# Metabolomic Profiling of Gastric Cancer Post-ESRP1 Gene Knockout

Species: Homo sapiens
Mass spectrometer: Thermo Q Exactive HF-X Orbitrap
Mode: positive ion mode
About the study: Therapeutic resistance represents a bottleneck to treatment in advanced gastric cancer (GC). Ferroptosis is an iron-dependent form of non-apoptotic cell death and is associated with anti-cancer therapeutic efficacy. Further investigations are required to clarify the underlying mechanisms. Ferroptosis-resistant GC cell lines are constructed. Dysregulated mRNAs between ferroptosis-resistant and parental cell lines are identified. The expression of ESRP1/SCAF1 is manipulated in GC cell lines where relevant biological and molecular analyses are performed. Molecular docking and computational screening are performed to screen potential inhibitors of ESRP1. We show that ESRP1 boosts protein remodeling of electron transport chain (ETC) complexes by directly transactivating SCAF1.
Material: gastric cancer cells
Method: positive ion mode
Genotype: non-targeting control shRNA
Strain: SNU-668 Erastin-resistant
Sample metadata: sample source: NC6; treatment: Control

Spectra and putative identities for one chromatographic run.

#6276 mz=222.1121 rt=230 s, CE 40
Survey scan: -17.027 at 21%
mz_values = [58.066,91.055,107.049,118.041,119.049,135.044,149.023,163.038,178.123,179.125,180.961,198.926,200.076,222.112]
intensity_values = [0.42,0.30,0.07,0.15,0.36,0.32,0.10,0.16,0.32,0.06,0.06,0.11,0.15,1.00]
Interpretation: Composition C12H16NO3+; not identified further.
Chance of each structure for C12H16NO3 [M]+: 0.14 C[N+](C)(C)CC(=O)c1ccc(C(=O)O)cc1 (in silico) | 0.03 C[N+](C)(C)C(C(=O)O)C(=O)c1ccccc1 (in silico) | 0.83 not listed
Annotated peaks: m/z 222.112 C12H16NO3+ precursor | m/z 178.123 C11H16NO+ | m/z 163.038 C9H7O3+ | m/z 149.023 C8H5O3+ | m/z 135.044 C8H7O2+ | m/z 119.049 C8H7O+ | m/z 118.041 C8H6O+• | m/z 107.049 C7H7O+ | m/z 91.055 C7H7+ | m/z 58.066 C3H8N+

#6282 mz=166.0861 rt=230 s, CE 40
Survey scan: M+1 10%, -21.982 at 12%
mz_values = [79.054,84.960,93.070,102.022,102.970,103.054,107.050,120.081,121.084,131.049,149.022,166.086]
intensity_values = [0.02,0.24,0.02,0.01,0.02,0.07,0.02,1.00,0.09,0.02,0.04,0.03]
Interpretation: Level 2: Phenylalanine | C9H11NO2 | [M+H]+ | NC(Cc1ccccc1)C(=O)O. Belongs to Organic acids and derivatives > Carboxylic acids and derivatives.
Annotated peaks: m/z 166.086 C9H12NO2+ precursor | m/z 131.049 C9H7O+ | m/z 120.081 C8H10N+ | m/z 107.050 C7H7O+ | m/z 103.054 C8H7+ | m/z 93.070 C7H9+ | m/z 79.054 C6H7+

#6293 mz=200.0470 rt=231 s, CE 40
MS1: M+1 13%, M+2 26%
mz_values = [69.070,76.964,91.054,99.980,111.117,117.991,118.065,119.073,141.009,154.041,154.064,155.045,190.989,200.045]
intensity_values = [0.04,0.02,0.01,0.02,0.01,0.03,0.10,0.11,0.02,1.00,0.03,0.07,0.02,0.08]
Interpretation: Level 2: Fenclonine | C9H10ClNO2 | [M+H]+ | NC(Cc1ccc(Cl)cc1)C(=O)O A positional isomer or stereoisomer could give the same spectrum. Class: Organic acids and derivatives / Carboxylic acids and derivatives.
Annotated peaks: m/z 154.041 C8H9ClN+ | m/z 119.073 C8H9N+• | m/z 118.065 C8H8N+

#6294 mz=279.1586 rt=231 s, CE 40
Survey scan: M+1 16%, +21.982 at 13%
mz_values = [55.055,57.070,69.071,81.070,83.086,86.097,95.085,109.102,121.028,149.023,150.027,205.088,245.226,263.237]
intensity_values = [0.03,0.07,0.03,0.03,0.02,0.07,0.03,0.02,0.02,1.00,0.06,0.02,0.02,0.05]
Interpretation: Neutral formula C16H22O4 ([M+H]+); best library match Dibutyl phthalate, SMILES CCCCOC(=O)c1ccccc1C(=O)OCCCC. Ambiguous: Diisobutyl phthalate (CC(C)COC(=O)c1ccccc1C(=O)OCC(C)C) fits too. Compound class: Benzenoids > Benzene and substituted derivatives.
Annotated peaks: m/z 149.023 C8H5O3+ | m/z 121.028 C7H5O2+ | m/z 109.102 C8H13+ | m/z 95.085 C7H11+ | m/z 81.070 C6H9+ | m/z 69.071 C5H9+ | m/z 57.070 C4H9+ | m/z 55.055 C4H7+

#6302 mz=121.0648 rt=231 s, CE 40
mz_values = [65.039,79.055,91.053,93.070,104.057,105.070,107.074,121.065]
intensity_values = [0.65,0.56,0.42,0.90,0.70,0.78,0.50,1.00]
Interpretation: Composition C8H9O+; not identified further.
Annotated peaks: m/z 121.065 C8H9O+ precursor | m/z 93.070 C7H9+ | m/z 91.053 C7H7+ | m/z 79.055 C6H7+ | m/z 65.039 C5H5+

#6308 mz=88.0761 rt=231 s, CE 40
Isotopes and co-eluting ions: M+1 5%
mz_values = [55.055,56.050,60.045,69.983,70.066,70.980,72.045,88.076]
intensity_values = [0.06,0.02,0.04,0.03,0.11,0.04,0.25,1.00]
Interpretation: Composition C4H10NO+; not identified further.
Chance of each structure for C4H9NO [M+H]+: 0.34 Isobutyramide, CC(C)C(N)=O | 0.17 Dimethylacetamide, CC(=O)N(C)C | 0.13 Butyramide, CCCC(N)=O | 0.04 2-amino-2-methylcyclopropan-1-ol, CC1(N)CC1O | 0.04 butanal oxime, CCCC=NO | 0.28 not listed
Annotated peaks: m/z 88.076 C4H10NO+ precursor | m/z 72.045 C3H6NO+ | m/z 70.066 C4H8N+ | m/z 60.045 C2H6NO+ | m/z 56.050 C3H6N+

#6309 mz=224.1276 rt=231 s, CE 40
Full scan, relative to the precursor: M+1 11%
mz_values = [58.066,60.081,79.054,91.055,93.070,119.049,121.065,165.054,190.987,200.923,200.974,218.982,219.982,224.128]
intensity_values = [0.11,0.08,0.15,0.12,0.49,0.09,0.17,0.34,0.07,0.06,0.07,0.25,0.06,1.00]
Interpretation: Composition C12H18NO3+; not identified further.
Annotated peaks: m/z 224.128 C12H18NO3+ precursor | m/z 165.054 C9H9O3+ | m/z 121.065 C8H9O+ | m/z 119.049 C8H7O+ | m/z 93.070 C7H9+ | m/z 91.055 C7H7+ | m/z 79.054 C6H7+ | m/z 60.081 C3H10N+ | m/z 58.066 C3H8N+

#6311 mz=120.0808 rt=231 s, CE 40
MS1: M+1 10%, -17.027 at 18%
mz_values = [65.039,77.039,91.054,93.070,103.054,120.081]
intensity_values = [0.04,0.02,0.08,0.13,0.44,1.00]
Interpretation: Composition C8H10N+; not identified further.
Annotated peaks: m/z 120.081 C8H10N+ precursor | m/z 103.054 C8H7+ | m/z 93.070 C7H9+ | m/z 91.054 C7H7+ | m/z 77.039 C6H5+ | m/z 65.039 C5H5+

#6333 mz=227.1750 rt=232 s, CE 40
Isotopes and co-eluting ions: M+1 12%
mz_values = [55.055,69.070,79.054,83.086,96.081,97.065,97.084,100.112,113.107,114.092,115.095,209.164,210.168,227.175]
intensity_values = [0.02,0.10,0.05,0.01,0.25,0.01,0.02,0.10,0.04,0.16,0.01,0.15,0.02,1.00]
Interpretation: Composition C12H23N2O2+; not identified further.
Annotated peaks: m/z 227.175 C12H23N2O2+ precursor | m/z 209.164 C12H21N2O+ | m/z 114.092 C6H12NO+ | m/z 113.107 C6H13N2+ | m/z 100.112 C6H14N+ | m/z 97.065 C6H9O+ | m/z 96.081 C6H10N+ | m/z 83.086 C6H11+ | m/z 79.054 C6H7+ | m/z 69.070 C5H9+ | m/z 55.055 C4H7+

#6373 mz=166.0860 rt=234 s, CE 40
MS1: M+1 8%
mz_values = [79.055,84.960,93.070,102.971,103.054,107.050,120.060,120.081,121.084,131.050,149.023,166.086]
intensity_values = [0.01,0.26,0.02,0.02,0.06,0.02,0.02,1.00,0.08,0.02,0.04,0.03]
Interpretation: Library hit: Phenylalanine; C9H11NO2; [M+H]+; NC(Cc1ccccc1)C(=O)O. Class: Organic acids and derivatives > Carboxylic acids and derivatives.
Annotated peaks: m/z 166.086 C9H12NO2+ precursor | m/z 131.050 C9H7O+ | m/z 120.081 C8H10N+ | m/z 107.050 C7H7O+ | m/z 103.054 C8H7+ | m/z 93.070 C7H9+ | m/z 79.055 C6H7+

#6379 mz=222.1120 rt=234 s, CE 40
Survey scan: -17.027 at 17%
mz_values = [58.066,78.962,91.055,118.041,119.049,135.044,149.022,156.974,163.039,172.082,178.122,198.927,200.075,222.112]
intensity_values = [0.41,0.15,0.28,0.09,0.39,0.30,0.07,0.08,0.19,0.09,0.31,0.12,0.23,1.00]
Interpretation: Composition C12H16NO3+; not identified further.
Chance of each structure for C12H16NO3 [M]+: 0.14 C[N+](C)(C)CC(=O)c1ccc(C(=O)O)cc1 (in silico) | 0.03 C[N+](C)(C)C(C(=O)O)C(=O)c1ccccc1 (in silico) | 0.83 not listed
Annotated peaks: m/z 222.112 C12H16NO3+ precursor | m/z 178.122 C11H16NO+ | m/z 163.039 C9H7O3+ | m/z 135.044 C8H7O2+ | m/z 119.049 C8H7O+ | m/z 118.041 C8H6O+• | m/z 91.055 C7H7+ | m/z 58.066 C3H8N+

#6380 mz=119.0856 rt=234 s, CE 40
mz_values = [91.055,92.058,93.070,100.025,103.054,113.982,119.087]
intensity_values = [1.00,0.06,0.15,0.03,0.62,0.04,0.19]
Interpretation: Composition C9H11+; not identified further.
Annotated peaks: m/z 103.054 C8H7+ | m/z 93.070 C7H9+ | m/z 91.055 C7H7+
